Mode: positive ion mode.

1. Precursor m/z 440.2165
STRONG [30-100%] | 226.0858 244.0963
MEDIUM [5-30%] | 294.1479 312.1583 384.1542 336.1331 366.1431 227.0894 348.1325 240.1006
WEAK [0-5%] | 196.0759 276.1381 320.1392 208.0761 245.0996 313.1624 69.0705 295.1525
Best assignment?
Ion formula C24H30N3O5+; adduct and structure open. (p = 0.95). Elutes at 487 s.
Peaks: 384.1542 C20H22N3O5+ (C4H8 lost); 366.1431 C20H20N3O4+ (C4H10O lost); 336.1331 C19H18N3O3+; 320.1392 C19H18N3O2+; 312.1583 C19H22NO3+; 294.1479 C19H20NO2+; 276.1381 C19H18NO+; 244.0963 C14H14NO3+; 226.0858 C14H12NO2+; 208.0761 C14H10NO+; 196.0759 C13H10NO+

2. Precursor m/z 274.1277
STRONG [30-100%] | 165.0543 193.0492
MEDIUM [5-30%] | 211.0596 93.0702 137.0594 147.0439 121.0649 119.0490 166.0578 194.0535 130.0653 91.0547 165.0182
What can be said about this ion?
Ion formula C12H20NO6+; adduct and structure open. (p = 1.00). Elutes at 487 s.
Peaks: 211.0596 C10H11O5+ (C2H9NO lost); 193.0492 C10H9O4+ (C2H11NO2 lost); 165.0543 C9H9O3+; 147.0439 C9H7O2+; 137.0594 C8H9O2+; 121.0649 C8H9O+; 119.0490 C8H7O+; 93.0702 C7H9+; 91.0547 C7H7+

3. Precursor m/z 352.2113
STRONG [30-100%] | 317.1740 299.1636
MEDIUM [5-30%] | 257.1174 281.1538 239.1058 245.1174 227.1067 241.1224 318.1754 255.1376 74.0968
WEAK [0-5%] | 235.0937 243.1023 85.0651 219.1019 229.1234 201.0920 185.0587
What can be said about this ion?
Ion formula C19H30NO5+; adduct and structure open. (p = 0.98). Elutes at 488 s.
Peaks: 317.1740 C19H25O4+ (H2O + NH3 lost); 299.1636 C19H23O3+ (2 H2O + NH3 lost); 281.1538 C19H21O2+ (H9NO3 lost); 257.1174 C16H17O3+ (C3H13NO2 lost); 255.1376 C17H19O2+ (C2H11NO3 lost); 241.1224 C16H17O2+; 239.1058 C16H15O2+; 219.1019 C13H15O3+; 85.0651 C5H9O+

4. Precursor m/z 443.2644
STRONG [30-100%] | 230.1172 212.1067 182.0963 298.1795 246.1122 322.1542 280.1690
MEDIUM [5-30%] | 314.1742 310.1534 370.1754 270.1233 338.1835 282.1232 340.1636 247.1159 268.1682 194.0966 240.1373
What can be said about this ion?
Ion C24H35N4O4+, likely [M+NH4]+ of C24H31N3O4; structure open. (p = 0.98). Elutes at 490 s.
Peaks: 370.1754 C20H24N3O4+ (C4H11N lost); 314.1742 C19H24NO3+; 298.1795 C19H24NO2+; 282.1232 C16H16N3O2+; 280.1690 C19H22NO+; 270.1233 C15H16N3O2+; 246.1122 C14H16NO3+; 230.1172 C14H16NO2+; 212.1067 C14H14NO+; 194.0966 C14H12N+; 182.0963 C13H12N+

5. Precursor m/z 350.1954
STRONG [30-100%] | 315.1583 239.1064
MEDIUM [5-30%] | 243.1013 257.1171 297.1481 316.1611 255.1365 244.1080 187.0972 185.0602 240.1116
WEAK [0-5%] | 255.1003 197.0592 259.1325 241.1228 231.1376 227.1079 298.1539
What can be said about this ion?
Ion C19H28NO5+, likely [M+NH4]+ of C19H24O5; structure open. (p = 0.98). Elutes at 494 s.
Peaks: 315.1583 C19H23O4+ (H2O + NH3 lost); 297.1481 C19H21O3+ (2 H2O + NH3 lost); 257.1171 C16H17O3+ (C3H11NO2 lost); 239.1064 C16H15O2+; 187.0972 C9H15O4+; 185.0602 C12H9O2+

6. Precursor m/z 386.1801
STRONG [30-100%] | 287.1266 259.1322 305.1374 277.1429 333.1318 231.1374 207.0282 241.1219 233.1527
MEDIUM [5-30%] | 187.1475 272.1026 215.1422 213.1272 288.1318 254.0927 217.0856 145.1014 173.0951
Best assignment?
Ion C18H28NO8+, likely [M+NH4]+ of C18H24O8; structure open. Class: Carboxylic acids and derivatives. (p = 0.98). Elutes at 495 s.
Chance of each structure for C18H24O8 [M+NH4]+: CCCC1CC(C(=O)O)=C(C(=O)O)CC(CC)CC(C(=O)O)=C1C(=O)O (13%); 1,2-dicyclopentylcyclobutane-1,2,3,4-tetracarboxylic acid, O=C(O)C1C(C(=O)O)C(C(=O)O)(C2CCCC2)C1(C(=O)O)C1CCCC1 (6%); none of these (81%)
Peaks: 333.1318 C18H21O6+ (2 H2O + NH3 lost); 305.1374 C17H21O5+ (CH7NO3 lost); 287.1266 C17H19O4+ (CH9NO4 lost); 277.1429 C16H21O4+; 259.1322 C16H19O3+; 254.0927 C16H14O3+•; 241.1219 C16H17O2+; 233.1527 C15H21O2+; 231.1374 C15H19O2+; 215.1422 C15H19O+; 213.1272 C15H17O+; 207.0282 C10H7O5+; 187.1475 C14H19+; 145.1014 C11H13+

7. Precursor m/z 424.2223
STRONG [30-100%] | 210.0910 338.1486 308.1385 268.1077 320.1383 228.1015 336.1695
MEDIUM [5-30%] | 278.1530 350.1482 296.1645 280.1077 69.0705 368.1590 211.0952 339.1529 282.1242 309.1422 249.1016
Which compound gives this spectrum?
Ion C24H30N3O4+, likely [M+H]+ of C24H29N3O4; structure open. (p = 0.93). Elutes at 500 s.
Peaks: 368.1590 C20H22N3O4+ (C4H8 lost); 338.1486 C19H20N3O3+ (C5H10O lost); 336.1695 C20H22N3O2+ (C4H8O2 lost); 320.1383 C19H18N3O2+; 308.1385 C18H18N3O2+; 296.1645 C19H22NO2+; 282.1242 C16H16N3O2+; 280.1077 C16H14N3O2+; 278.1530 C19H20NO+; 268.1077 C15H14N3O2+; 249.1016 C16H13N2O+; 228.1015 C14H14NO2+; 210.0910 C14H12NO+; 69.0705 C5H9+

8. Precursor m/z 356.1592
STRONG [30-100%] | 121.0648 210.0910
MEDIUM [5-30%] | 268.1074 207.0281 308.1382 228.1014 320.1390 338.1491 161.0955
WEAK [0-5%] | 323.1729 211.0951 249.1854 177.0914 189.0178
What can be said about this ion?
Ion C19H22N3O4+, likely [M+H]+ of C19H21N3O4; structure open. (p = 0.80). Elutes at 503 s.
Peaks: 338.1491 C19H20N3O3+ (H2O lost); 320.1390 C19H18N3O2+ (2 H2O lost); 308.1382 C18H18N3O2+ (CH4O2 lost); 268.1074 C15H14N3O2+ (C4H8O2 lost); 228.1014 C14H14NO2+; 210.0910 C14H12NO+; 161.0955 C11H13O+; 121.0648 C8H9O+

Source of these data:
Listed for the study as a whole: Bacteria, Fungi
Mass spectrometer: Q Exactive Plus
Material: building material coupon swab
Setting: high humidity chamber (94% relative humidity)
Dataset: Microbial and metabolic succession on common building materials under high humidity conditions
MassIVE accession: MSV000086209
